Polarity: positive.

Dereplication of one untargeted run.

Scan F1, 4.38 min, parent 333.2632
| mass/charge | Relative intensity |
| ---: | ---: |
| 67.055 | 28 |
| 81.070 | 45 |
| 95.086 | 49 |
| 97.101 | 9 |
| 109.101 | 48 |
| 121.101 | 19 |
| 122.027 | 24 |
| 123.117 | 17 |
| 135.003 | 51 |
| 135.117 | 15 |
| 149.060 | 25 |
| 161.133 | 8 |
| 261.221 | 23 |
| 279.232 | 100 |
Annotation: C18H37O5+; most likely C18H36O5 as [M+H]+. No structure assigned. Class: Fatty Acyls.
Fragment ions: 67.055 C5H7+; 81.070 C6H9+; 95.086 C7H11+; 97.101 C7H13+; 109.101 C8H13+; 121.101 C9H13+; 123.117 C9H15+; 135.117 C10H15+; 161.133 C12H17+; 261.221 C18H29O+ loss of H8O4; 279.232 C18H31O2+ loss of 3 H2O

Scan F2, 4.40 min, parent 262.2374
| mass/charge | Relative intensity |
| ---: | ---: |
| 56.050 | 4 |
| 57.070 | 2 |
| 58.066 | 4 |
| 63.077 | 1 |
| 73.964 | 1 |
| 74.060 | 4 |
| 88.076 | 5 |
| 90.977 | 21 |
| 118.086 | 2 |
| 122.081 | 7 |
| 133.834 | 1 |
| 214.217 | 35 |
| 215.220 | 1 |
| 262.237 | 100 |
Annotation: Ion formula C14H32NO3+; adduct and structure open.
Possible structures for C14H32NO3 [M]+ (probability): CCCCCCCCCC[N+](O)(CCO)CCO (in silico) 15%; something else 85%
Fragment ions: 56.050 C3H6N+; 57.070 C4H9+; 58.066 C3H8N+; 74.060 C3H8NO+; 88.076 C4H10NO+; 118.086 C5H12NO2+; 122.081 C4H12NO3+; 214.217 C13H28NO+ loss of CH4O2; 262.237 C14H32NO3+ precursor

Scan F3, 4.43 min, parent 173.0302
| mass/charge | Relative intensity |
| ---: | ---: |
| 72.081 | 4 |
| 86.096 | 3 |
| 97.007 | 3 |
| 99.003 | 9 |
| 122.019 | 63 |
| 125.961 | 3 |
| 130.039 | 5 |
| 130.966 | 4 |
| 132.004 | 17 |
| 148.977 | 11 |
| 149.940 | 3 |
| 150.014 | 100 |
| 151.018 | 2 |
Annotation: No confident match or formula.

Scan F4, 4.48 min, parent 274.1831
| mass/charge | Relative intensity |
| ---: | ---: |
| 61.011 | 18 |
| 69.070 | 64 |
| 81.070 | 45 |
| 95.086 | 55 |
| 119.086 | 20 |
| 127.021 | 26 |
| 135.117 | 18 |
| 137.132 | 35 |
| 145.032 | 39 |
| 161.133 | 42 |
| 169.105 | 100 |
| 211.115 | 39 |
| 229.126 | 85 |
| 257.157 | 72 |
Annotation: Ion formula C14H28NO2S+; adduct and structure open.
Fragment ions: 61.011 C2H5S+; 69.070 C5H9+; 81.070 C6H9+; 95.086 C7H11+; 119.086 C9H11+; 127.021 C6H7OS+; 135.117 C10H15+; 137.132 C10H17+; 145.032 C6H9O2S+; 161.133 C12H17+; 169.105 C10H17S+; 211.115 C12H19OS+ loss of C2H9NO; 229.126 C12H21O2S+ loss of C2H7N; 257.157 C14H25O2S+ loss of NH3

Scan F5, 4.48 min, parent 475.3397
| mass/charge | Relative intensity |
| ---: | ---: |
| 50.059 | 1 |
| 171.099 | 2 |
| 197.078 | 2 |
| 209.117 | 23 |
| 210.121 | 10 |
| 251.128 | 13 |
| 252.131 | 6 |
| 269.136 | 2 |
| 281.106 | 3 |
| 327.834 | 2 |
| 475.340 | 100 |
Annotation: Not annotated.

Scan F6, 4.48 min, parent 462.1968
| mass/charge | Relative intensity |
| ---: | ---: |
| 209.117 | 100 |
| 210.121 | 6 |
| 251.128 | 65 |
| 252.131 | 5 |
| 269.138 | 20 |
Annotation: C20H32NO11+; most likely C20H28O11 as [M+NH4]+. No structure assigned.
Fragment ions: 209.117 C12H17O3+; 251.128 C14H19O4+; 269.138 C14H21O5+

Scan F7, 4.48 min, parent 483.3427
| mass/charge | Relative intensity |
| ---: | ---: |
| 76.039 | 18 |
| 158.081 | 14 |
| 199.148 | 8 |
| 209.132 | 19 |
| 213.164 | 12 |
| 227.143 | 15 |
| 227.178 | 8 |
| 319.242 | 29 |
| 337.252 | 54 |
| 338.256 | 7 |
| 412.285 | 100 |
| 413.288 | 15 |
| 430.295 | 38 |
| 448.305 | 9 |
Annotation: Level 2: glycocholic acid | C26H43NO6 | [M+NH4]+ | CC(CCC(=O)NCC(=O)O)C1CCC2C3C(O)CC4CC(O)CCC4(C)C3CC(O)C12C.
Fragment ions: 76.039 C2H6NO2+; 158.081 C7H12NO3+; 199.148 C15H19+; 209.132 C16H17+; 213.164 C16H21+; 227.143 C16H19O+; 227.178 C17H23+; 319.242 C24H31+; 337.252 C24H33O+; 412.285 C26H38NO3+ loss of H9NO3; 430.295 C26H40NO4+ loss of 2 H2O + NH3

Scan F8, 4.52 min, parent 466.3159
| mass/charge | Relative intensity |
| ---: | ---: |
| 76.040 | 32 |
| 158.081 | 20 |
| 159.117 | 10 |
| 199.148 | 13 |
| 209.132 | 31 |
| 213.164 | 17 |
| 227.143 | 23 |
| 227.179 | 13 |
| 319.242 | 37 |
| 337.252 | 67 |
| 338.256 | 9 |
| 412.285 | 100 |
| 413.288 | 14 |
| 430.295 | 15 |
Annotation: [M+H]+, C26H43NO6, CC(CCC(=O)NCC(=O)O)C1CCC2C3C(O)CC4CC(O)CCC4(C)C3CC(O)C12C, glycocholic acid [level 2].
Fragment ions: 76.040 C2H6NO2+; 158.081 C7H12NO3+; 159.117 C12H15+; 199.148 C15H19+; 209.132 C16H17+; 213.164 C16H21+; 227.143 C16H19O+; 227.179 C17H23+; 319.242 C24H31+; 337.252 C24H33O+; 412.285 C26H38NO3+ loss of 3 H2O; 430.295 C26H40NO4+ loss of 2 H2O
